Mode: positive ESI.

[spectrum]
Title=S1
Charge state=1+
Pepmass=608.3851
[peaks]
89.062: 266
133.085: 1500 C6H13O3+
177.115: 2771
181.048: 381 C9H9O4+
267.154: 687
371.220: 262
591.288: 298
591.362: 2710 C26H55O14+
592.358: 575 C25H54NO14+
608.381: 10000 C26H58NO14+ precursor
Annotation: Ion formula C26H58NO14+; adduct and structure open. Likely class: Organooxygen compounds. (p = 0.97). Retention time: 2.9 min.

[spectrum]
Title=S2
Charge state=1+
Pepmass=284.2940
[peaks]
85.101: 10000 C6H13+
99.117: 3694 C7H15+
113.131: 4243 C8H17+
127.150: 4478
128.151: 882
141.164: 3921 C10H21+
155.179: 3423 C11H23+
169.195: 2406 C12H25+
183.211: 1305 C13H27+
225.256: 3022
Annotation: Ion formula C18H38NO+; adduct and structure open. (p = 0.99). Retention time: 8.0 min.

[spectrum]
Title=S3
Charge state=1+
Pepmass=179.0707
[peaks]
133.067: 423
161.060: 10000 C10H9O2+
162.064: 1152
179.070: 4170 C10H11O3+ precursor
Annotation: Ion formula C10H11O3+; adduct and structure open. Likely class: Cinnamic acids and derivatives. Possibly formed in the source. (p = 1.00). Retention time: 7.2 min.

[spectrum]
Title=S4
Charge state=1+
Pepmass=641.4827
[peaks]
89.059: 1520 C4H9O2+
133.086: 3464 C6H13O3+
177.111: 3435 C8H17O4+
221.139: 2213 C10H21O5+
255.233: 7061 C16H31O2+
271.261: 2078 C17H35O2+
283.174: 1345 C12H27O7+
315.286: 1373
459.278: 1243 C20H43O11+
641.484: 10000 C33H69O11+ precursor
Annotation: Likely formula C33H68O11 ([M+H]+, ion C33H69O11+). Likely class: Organooxygen compounds. (p = 0.95). Retention time: 7.0 min.
Chance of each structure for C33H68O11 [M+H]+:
C13-Alcohol-10-ethoxylate, CCCCCCCCCCCCCOCCOCCOCCOCCOCCOCCOCCOCCOCCOCCO, p=24%
CC(C)CCCCCCCCCCOCCOCCOCCOCCOCCOCCOCCOCCOCCOCCO, p=6%
not listed, p=70%

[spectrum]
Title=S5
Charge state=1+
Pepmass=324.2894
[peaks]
95.085: 1378 C7H11+
97.068: 402
119.086: 280 C9H11+
121.099: 267
133.100: 277 C10H13+
293.215: 322
305.252: 287
306.281: 367 C20H36NO+
307.262: 689 C20H35O2+
324.289: 10000 C20H38NO2+ precursor
Annotation: Ion formula C20H38NO2+; adduct and structure open. (p = 1.00). Retention time: 6.5 min.

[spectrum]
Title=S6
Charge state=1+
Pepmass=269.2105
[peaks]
107.085: 987 C8H11+
121.101: 1801 C9H13+
135.117: 1544 C10H15+
205.195: 10000 C15H25+
206.199: 1043
215.178: 3501
233.191: 4441 C16H25O+
234.188: 895
251.200: 3931 C16H27O2+
269.212: 2065 C16H29O3+ precursor
Annotation: Ion formula C16H29O3+; adduct and structure open. (p = 0.99). Retention time: 6.0 min.

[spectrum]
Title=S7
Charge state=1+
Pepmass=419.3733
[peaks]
89.059: 1233
114.135: 571
133.085: 1331
177.116: 842
195.122: 5107 C8H19O5+
224.174: 804
285.281: 1135 C18H37O2+
286.149: 639
417.094: 602
419.371: 10000 C24H51O5+ precursor
Annotation: Likely formula C24H50O5 ([M+H]+, ion C24H51O5+). Likely class: Organooxygen compounds. (p = 0.91). Retention time: 8.1 min.
Chance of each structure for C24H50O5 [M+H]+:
2-[2-[2-(2-hexadecoxyethoxy)ethoxy]ethoxy]ethanol, CCCCCCCCCCCCCCCCOCCOCCOCCOCCO, p=44%
1-[2-[2-[2-(2-hexoxyethoxy)ethoxy]ethoxy]ethoxy]decane, CCCCCCCCCCOCCOCCOCCOCCOCCCCCC, p=3%
not listed, p=53%

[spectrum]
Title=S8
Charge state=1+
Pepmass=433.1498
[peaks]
345.070: 948
346.066: 554
373.058: 804
385.089: 861 C20H17O8+
387.076: 605
388.085: 784
403.104: 5371 C20H19O9+
404.103: 892
418.125: 748
433.148: 10000 C22H25O9+ precursor
Annotation: Likely formula C22H24O9 ([M+H]+, ion C22H25O9+). Likely class: Flavonoids. (p = 0.90). Retention time: 4.9 min.

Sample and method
Species: Homo sapiens
Instrument: maXis
Preparation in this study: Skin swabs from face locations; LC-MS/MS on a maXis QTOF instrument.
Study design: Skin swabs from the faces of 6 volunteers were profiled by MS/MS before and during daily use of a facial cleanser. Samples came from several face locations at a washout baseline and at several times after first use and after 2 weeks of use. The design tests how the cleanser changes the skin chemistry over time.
Time: day 14, 24 hours after use
Material: facial skin swab
Treatment: Colgate facial cleanser
Data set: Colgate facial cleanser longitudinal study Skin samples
